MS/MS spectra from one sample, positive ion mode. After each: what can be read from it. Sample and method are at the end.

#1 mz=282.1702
strong (>30%): 206.1178 [C12H16NO2+ (C3H8O2 lost)]
medium (5-30%): 177.0786 [C10H11NO2+•]
weak (<5%): 102.0555 107.0498 136.0619 150.0777 164.0710
Interpretation: Likely formula C15H23NO4 ([M+H]+, ion C15H24NO4+). (p = 0.72). Energy setting: 27.5.

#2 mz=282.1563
strong (>30%): 152.0568 [C5H6N5O+]
medium (5-30%): 81.0706 [C6H9+] 108.0813 [C7H10N+] 135.0302 [C5H3N4O+] 150.1279 [C10H16N+] 153.0408 [C5H5N4O2+] 282.1593 [C12H20N5O3+ (precursor)]
weak (<5%): 71.0500 79.0550 85.0291 110.0355 122.0968 250.1293
Interpretation: Likely formula C12H19N5O3 ([M+H]+, ion C12H20N5O3+). Class: Imidazopyrimidines. (p = 0.97). Energy setting: 27.5.

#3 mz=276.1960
strong (>30%): 176.1435 [C12H18N+] 276.1959 [C17H26NO2+ (precursor)]
medium (5-30%): 118.0655 [C8H8N+] 132.0809 [C9H10N+]
weak (<5%): 55.0550 59.0500 [C3H7O+] 133.0888 146.0964 [C10H12N+]
Interpretation: Ion formula C17H26NO2+; adduct and structure open. (p = 0.99). Energy setting: 27.5.

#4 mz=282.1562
strong (>30%): 152.0569 [C5H6N5O+]
medium (5-30%): 71.0500 [C4H7O+] 153.0409 [C5H5N4O2+] 282.1552 [C12H20N5O3+ (precursor)]
weak (<5%): 81.0705 110.0353 [C4H4N3O+] 113.0965 [C7H13O+] 135.0303 [C5H3N4O+]
Interpretation: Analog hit: Omaciclovir | Nc1nc(=O)c2ncn(CC(CO)CCO)c2[nH]1 | [M+H]+ | delta +28.0313 | +C2H4. (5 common, 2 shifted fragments) So [M+H]+ of C12H19N5O3. Treat the relationship as a lead only. Energy setting: 27.5.

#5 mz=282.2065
strong (>30%): 238.1802 [C14H24NO2+ (C2H4O lost)] 282.2063 [C16H28NO3+ (precursor)]
medium (5-30%): 85.0290 [C4H5O2+] 87.0447 [C4H7O2+] 93.0705 [C7H9+] 108.0812 [C7H10N+] 122.0968 [C8H12N+] 137.0597 [C8H9O2+] 150.1278 [C10H16N+] 151.1360 152.1436 [C10H18N+] 208.1336 [C12H18NO2+ (C4H10O lost)]
weak (<5%): 69.0342 69.0706 79.0551 80.0501 81.0705 84.0451 95.0862 97.0291 107.0859 [C8H11+] 110.0970 123.1043 135.1170 [C10H15+] 136.1123 [C9H14N+] 166.0866 [C9H12NO2+] 179.0013 194.1181
Interpretation: Best ion formula, uncertain: C16H28NO3+. (p = 0.79). Energy setting: 27.5.

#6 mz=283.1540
strong (>30%): 79.0549 [C6H7+] 93.0704 [C7H9+] 95.0861 [C7H11+] 135.1169 [C10H15+] 145.1012 [C11H13+] 163.1119 [C11H15O+] 227.1278 [C12H19O4+ (C3H4O lost)]
medium (5-30%): 55.0188 [C3H3O+] 55.0551 [C4H7+] 57.0344 [C3H5O+] 67.0551 [C5H7+] 69.0707 [C5H9+] 81.0706 [C6H9+] 83.0499 [C5H7O+] 83.0862 [C6H11+] 89.0604 [C4H9O2+] 91.0548 [C7H7+] 95.0497 [C6H7O+] 99.0447 [C5H7O2+] 105.0704 [C8H9+] 107.0496 [C7H7O+] 107.0860 [C8H11+] 117.0702 [C9H9+] 119.0858 [C9H11+] 121.0652 [C8H9O+] 121.1014 [C9H13+] 181.1222 [C11H17O2+] 283.1539 [C15H23O5+ (precursor)]
Interpretation: Likely formula C15H22O5 ([M+H]+, ion C15H23O5+). (p = 0.81). Energy setting: 27.5.

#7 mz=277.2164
strong (>30%): 67.0551 [C5H7+] 79.0550 [C6H7+] 81.0707 [C6H9+] 93.0705 [C7H9+] 107.0861 [C8H11+] 121.1016 [C9H13+] 135.1171 [C10H15+] 277.2166 [C18H29O2+ (precursor)]
medium (5-30%): 53.0395 [C4H5+] 55.0551 [C4H7+] 69.0708 [C5H9+] 83.0863 [C6H11+] 91.0549 [C7H7+] 95.0862 [C7H11+] 105.0705 [C8H9+] 109.1016 [C8H13+] 119.0858 [C9H11+] 133.1015 [C10H13+] 147.1167 [C11H15+] 149.1328 [C11H17+] 163.1486 [C12H19+]
weak (<5%): 95.0496 [C6H7O+] 97.1016 145.1013 159.1171 161.1329 [C12H17+] 221.1540 235.1698 [C15H23O2+ (C3H6 lost)]
Interpretation: Ion formula C18H29O2+; adduct and structure open. Class: Fatty Acyls. (p = 1.00). Energy setting: 27.5.

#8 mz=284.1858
strong (>30%): 240.1595 [C13H22NO3+ (C2H4O lost)] 284.1857 [C15H26NO4+ (precursor)]
medium (5-30%): 93.0705 [C7H9+] 108.0813 [C7H10N+] 122.0967 [C8H12N+] 150.1278 [C10H16N+] 151.1357 178.1593 [C12H20N+] 242.1749 [C13H24NO3+ (C2H2O lost)]
weak (<5%): 70.0296 79.0549 81.0706 95.0863 107.0860 110.0967 135.1168 [C10H15+] 136.1121 194.1542 210.1125 210.1490
Interpretation: Ion formula C15H26NO4+; adduct and structure open. (p = 0.98). Energy setting: 27.5.

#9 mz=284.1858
strong (>30%): 240.1595 [C13H22NO3+ (C2H4O lost)] 284.1857 [C15H26NO4+ (precursor)]
medium (5-30%): 93.0705 [C7H9+] 108.0813 [C7H10N+] 122.0967 [C8H12N+] 150.1278 [C10H16N+] 151.1357 178.1593 [C12H20N+] 242.1749 [C13H24NO3+ (C2H2O lost)]
weak (<5%): 70.0296 79.0549 81.0706 95.0863 107.0860 110.0967 135.1168 [C10H15+] 136.1121 194.1542 210.1125 210.1490
Interpretation: Ion formula C15H26NO4+; adduct and structure open. (p = 0.98). Energy setting: 27.5.

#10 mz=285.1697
strong (>30%): 67.0550 [C5H7+] 81.0706 [C6H9+] 105.0703 [C8H9+] 119.0858 [C9H11+] 123.1171 [C9H15+] 147.1169 [C11H15+] 165.1275 [C11H17O+] 285.1696 [C15H25O5+ (precursor)]
medium (5-30%): 55.0551 [C4H7+] 57.0344 [C3H5O+] 69.0707 [C5H9+] 71.0500 [C4H7O+] 79.0549 [C6H7+] 83.0498 [C5H7O+] 83.0862 [C6H11+] 85.0653 [C5H9O+] 91.0548 [C7H7+] 93.0705 [C7H9+] 95.0861 [C7H11+] 97.0654 [C6H9O+] 99.0809 [C6H11O+] 107.0860 [C8H11+] 109.0652 [C7H9O+] 121.1014 [C9H13+] 123.0808 [C8H11O+] 175.1119 [C12H15O+] 229.1439 [C12H21O4+ (C3H4O lost)]
weak (<5%): 157.1014 [C12H13+]
Interpretation: Ion formula C15H25O5+; adduct and structure open. (p = 0.99). Energy setting: 27.5.

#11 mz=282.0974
strong (>30%): 88.0399 [C3H6NO2+] 102.0554 [C4H8NO2+] 107.0496 [C7H7O+] 148.0605 [C5H10NO4+]
medium (5-30%): 60.0453 [C2H6NO+] 70.0295 [C3H4NO+]
weak (<5%): 79.0549 89.0603 108.0813 130.0500 [C5H8NO3+] 150.1281 177.0546 236.0918 [C12H14NO4+ (CH2O2 lost)]
Interpretation: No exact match. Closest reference: N-Phenylacetylglutamic acid, O=C(O)CCC(NC(=O)Cc1ccccc1)C(=O)O ([M+H]+ 266.1023), shifted by +15.9949 (+O). 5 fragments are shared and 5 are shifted. So [M+H]+ of C13H15NO6. Reads as an extra oxygen (hydroxylated or oxidized form). Treat the relationship as a lead only. Energy setting: 27.5.

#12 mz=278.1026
strong (>30%): 91.0548 [C7H7+] 96.0450 [C5H6NO+] 114.0554 [C5H8NO2+] 142.0500 [C6H8NO3+] 160.0607 [C6H10NO4+]
medium (5-30%): 53.0395 [C4H5+] 68.0503 [C4H6N+] 232.0972 [C13H14NO3+ (CH2O2 lost)]
weak (<5%): 97.0289 121.0650 149.0237 278.1022 [C14H16NO5+ (precursor)]
Interpretation: Likely formula C14H15NO5 ([M+H]+, ion C14H16NO5+). Class: Carboxylic acids and derivatives. (p = 0.94). Energy setting: 27.5.
Chance of each structure for C14H15NO5 [M+H]+: O=C(O)C=CCC(NC(=O)Cc1ccccc1)C(=O)O (in silico) 0.07; C=C(CC(NC(=O)Cc1ccccc1)C(=O)O)C(=O)O (in silico) 0.04; none of these 0.89

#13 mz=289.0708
strong (>30%): 107.0496 [C7H7O+] 149.0235 [C8H5O3+] 153.0184 [C7H5O4+] 215.0704 [C13H11O3+ (C2H2O3 lost)] 243.0654 [C14H11O4+ (CH2O2 lost)]
medium (5-30%): 121.0288 [C7H5O2+] 135.0443 [C8H7O2+] 167.0343 [C8H7O4+] 169.0650 [C12H9O+] 195.0290 [C9H7O5+ (C6H6O lost)] 197.0600 [C13H9O2+ (C2H4O4 lost)] 271.0603 [C15H11O5+ (H2O lost)] 289.0706 [C15H13O6+ (precursor)]
weak (<5%): 68.9980 [C3HO2+] 79.0549 [C6H7+] 111.0446 [C6H7O2+] 119.0496 [C8H7O+] 139.0393 [C7H7O3+] 141.0699 [C11H9+] 163.0392 [C9H7O3+] 242.0579
Interpretation: Putatively Dihydrokaempferol (C15H12O6, [M+H]+): Oc1cc(O)cc2c1C(=O)C(O)C(c1ccc(O)cc1)O2. Belongs to Flavonoids. Energy setting: 27.5.

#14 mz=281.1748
strong (>30%): 55.0552 [C4H7+] 67.0551 [C5H7+] 79.0550 [C6H7+] 81.0706 [C6H9+] 83.0499 [C5H7O+] 91.0549 [C7H7+] 93.0705 [C7H9+] 95.0861 [C7H11+] 105.0704 [C8H9+] 147.1169 [C11H15+] 281.1743 [C16H25O4+ (precursor)]
medium (5-30%): 53.0395 [C4H5+] 57.0344 [C3H5O+] 69.0708 [C5H9+] 81.0342 [C5H5O+] 83.0863 [C6H11+] 95.0498 [C6H7O+] 97.0652 [C6H9O+] 107.0496 [C7H7O+] 107.0861 [C8H11+] 117.0703 [C9H9+] 119.0859 [C9H11+] 129.0702 [C10H9+] 133.1014 [C10H13+] 143.0857 [C11H11+] 161.1326 [C12H17+] 171.1169 [C13H15+] 207.1375 [C13H19O2+ (C3H6O2 lost)]
Interpretation: Ion formula C16H25O4+; adduct and structure open. (p = 1.00). Energy setting: 27.5.

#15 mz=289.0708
strong (>30%): 123.0443 [C7H7O2+]
medium (5-30%): 135.0442 [C8H7O2+] 139.0391 [C7H7O3+] 151.0391 [C8H7O3+] 163.0392 [C9H7O3+] 289.0706 [C15H13O6+ (precursor)]
weak (<5%): 68.9979 [C3HO2+] 77.0394 [C6H5+] 89.0392 [C7H5+] 95.0498 [C6H7O+] 105.0338 107.0496 117.0339 [C8H5O+] 131.0492 [C9H7O+] 145.0284 [C9H5O2+] 153.0176 159.0441 [C10H7O2+] 187.0386 [C11H7O3+] 197.0595 205.0499 [C11H9O4+ (C4H4O2 lost)] 225.0554 243.0653 245.0447 271.0603
Interpretation: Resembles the [M+H]+ spectrum of 3`,4,4`,5,7-Pentahydroxyflavan (Oc1cc(O)c2c(c1)OC(c1ccc(O)c(O)c1)CC2O, m/z 291.0863); the precursor differs by -H2. 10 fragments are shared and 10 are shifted. That gives C15H12O6 ([M+H]+). The scaffold is a hypothesis. Energy setting: 27.5.

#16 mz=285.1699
strong (>30%): 67.0551 [C5H7+] 81.0342 [C5H5O+] 81.0706 [C6H9+] 91.0549 [C7H7+] 105.0704 [C8H9+] 119.0859 [C9H11+] 147.1170 [C11H15+] 165.1277 [C11H17O+] 285.1699 [C15H25O5+ (precursor)]
medium (5-30%): 55.0551 [C4H7+] 57.0344 [C3H5O+] 69.0707 [C5H9+] 71.0500 [C4H7O+] 79.0550 [C6H7+] 83.0498 [C5H7O+] 83.0863 [C6H11+] 85.0291 [C4H5O2+] 93.0705 [C7H9+] 95.0499 [C6H7O+] 95.0861 [C7H11+] 97.0652 [C6H9O+] 107.0861 [C8H11+] 109.0653 [C7H9O+] 121.1014 [C9H13+] 123.1172 [C9H15+] 157.1017 [C12H13+] 175.1123 [C12H15O+] 193.1226 [C12H17O2+ (C3H8O3 lost)]
Interpretation: Ion formula C15H25O5+; adduct and structure open. (p = 0.99). Energy setting: 27.5.

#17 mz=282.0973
strong (>30%): 88.0400 [C3H6NO2+] 102.0555 [C4H8NO2+] 107.0496 [C7H7O+] 145.0285 [C9H5O2+] 148.0606 [C5H10NO4+] 177.0548 [C10H9O3+]
medium (5-30%): 60.0453 [C2H6NO+] 69.9529 70.0296 [C3H4NO+] 89.0393 [C7H5+] 117.0339 [C8H5O+] 136.0619 149.0597 [C9H9O2+] 152.0570 178.0723 236.0915 [C12H14NO4+ (CH2O2 lost)]
weak (<5%): 84.0449 89.0601 91.0546 108.0811 121.0648 122.0967 134.0965 147.0915 148.0945 150.1278 153.0182 169.0343
Interpretation: Likely formula C13H15NO6 ([M+H]+, ion C13H16NO6+). Class: Carboxylic acids and derivatives. (p = 0.94). Energy setting: 27.5.

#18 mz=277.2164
strong (>30%): 67.0552 [C5H7+] 79.0550 [C6H7+] 81.0707 [C6H9+] 93.0705 [C7H9+] 95.0862 [C7H11+] 105.0704 [C8H9+] 107.0860 [C8H11+] 109.1016 [C8H13+] 119.0859 [C9H11+] 121.1015 [C9H13+] 133.1013 [C10H13+] 135.1169 [C10H15+] 137.0963 [C9H13O+] 149.0236 151.1120 [C10H15O+] 175.1485 [C13H19+] 277.2166 [C18H29O2+ (precursor)]
medium (5-30%): 55.0551 [C4H7+] 69.0344 [C4H5O+] 69.0707 [C5H9+] 83.0499 [C5H7O+] 85.0655 [C5H9O+] 91.0549 [C7H7+] 109.0654 [C7H9O+] 123.1172 [C9H15+] 161.1327 [C12H17+] 201.1642 [C15H21+ (C3H8O2 lost)] 259.2063 [C18H27O+ (H2O lost)]
Interpretation: Ion formula C18H29O2+; adduct and structure open. Class: Prenol lipids. (p = 1.00). Energy setting: 27.5.

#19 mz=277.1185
strong (>30%): 91.0549 [C7H7+] 96.0450 [C5H6NO+] 142.0501 [C6H8NO3+]
medium (5-30%): 95.0611 [C5H7N2+] 113.0713 [C5H9N2O+] 136.0759 [C8H10NO+] 141.0659 [C6H9N2O2+] 159.0767 [C6H11N2O3+]
weak (<5%): 53.0395 [C4H5+] 68.0503 [C4H6N+] 69.0344 97.0288 114.0554 [C5H8NO2+] 146.0603 174.0550 259.1085 [C14H15N2O3+ (H2O lost)] 277.1191 [C14H17N2O4+ (precursor)]
Interpretation: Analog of Phenylacetylglutamine (NC(=O)CCC(NC(=O)Cc1ccccc1)C(=O)O); mass difference +12.0000, +C. (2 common, 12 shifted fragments) So [M+H]+ of C14H16N2O4. The link is tentative. Energy setting: 27.5.

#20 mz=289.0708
strong (>30%): 107.0496 [C7H7O+] 149.0235 [C8H5O3+] 153.0184 [C7H5O4+] 215.0704 [C13H11O3+ (C2H2O3 lost)] 243.0654 [C14H11O4+ (CH2O2 lost)]
medium (5-30%): 121.0287 [C7H5O2+] 135.0443 [C8H7O2+] 139.0392 [C7H7O3+] 167.0343 [C8H7O4+] 195.0289 [C9H7O5+ (C6H6O lost)] 197.0595 [C13H9O2+ (C2H4O4 lost)] 271.0603 [C15H11O5+ (H2O lost)]
weak (<5%): 65.0393 68.9979 [C3HO2+] 79.0549 [C6H7+] 81.0704 91.0549 [C7H7+ benzyl/tropylium] 95.0861 111.0447 [C6H7O2+] 119.0497 [C8H7O+] 123.0445 [C7H7O2+] 127.0393 [C6H7O3+] 141.0699 [C11H9+] 163.0392 [C9H7O3+] 169.0651 [C12H9O+] 289.0706 [C15H13O6+ (precursor)]
Interpretation: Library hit: Dihydrokaempferol; C15H12O6; [M+H]+; c1(C2Oc3cc(O)cc(O)c3C(=O)C2O)ccc(O)cc1. Belongs to Flavonoids. Energy setting: 27.5.

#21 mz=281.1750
strong (>30%): 55.0551 [C4H7+] 67.0551 [C5H7+] 79.0550 [C6H7+] 81.0706 [C6H9+] 83.0499 [C5H7O+] 91.0549 [C7H7+] 93.0705 [C7H9+] 95.0861 [C7H11+] 105.0704 [C8H9+] 147.1170 [C11H15+] 171.1170 [C13H15+] 281.1747 [C16H25O4+ (precursor)]
medium (5-30%): 53.0395 [C4H5+] 57.0344 [C3H5O+] 69.0706 [C5H9+] 81.0342 [C5H5O+] 95.0498 [C6H7O+] 107.0860 [C8H11+] 117.0701 [C9H9+] 119.0859 [C9H11+] 123.0806 [C8H11O+] 129.0701 [C10H9+] 133.1012 [C10H13+] 143.0856 [C11H11+] 145.1012 [C11H13+] 161.1328 [C12H17+] 189.1274 [C13H17O+ (C3H8O3 lost)] 207.1382 [C13H19O2+ (C3H6O2 lost)]
Interpretation: Ion formula C16H25O4+; adduct and structure open. (p = 1.00). Energy setting: 27.5.

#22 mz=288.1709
strong (>30%): 56.0504 [C3H6N+] 84.0815 [C5H10N+] 127.0868 [C6H11N2O+] 169.1337 [C9H17N2O+] 246.1239 [C13H16N3O2+ (C3H6 lost)] 288.1707 [C16H22N3O2+ (precursor)]
medium (5-30%): 55.0551 [C4H7+] 106.0656 [C7H8N+]
weak (<5%): 67.0551 84.0451 86.0970 [C5H12N+]
Interpretation: Ion formula C16H22N3O2+; adduct and structure open. (p = 0.99). Energy setting: 27.5.

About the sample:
Species named by the depositors: Saraca dives
Mass spectrometer: Q Exactive
Study: Reference metabolome of Saraca dives, several tissues, redundant spectra removed
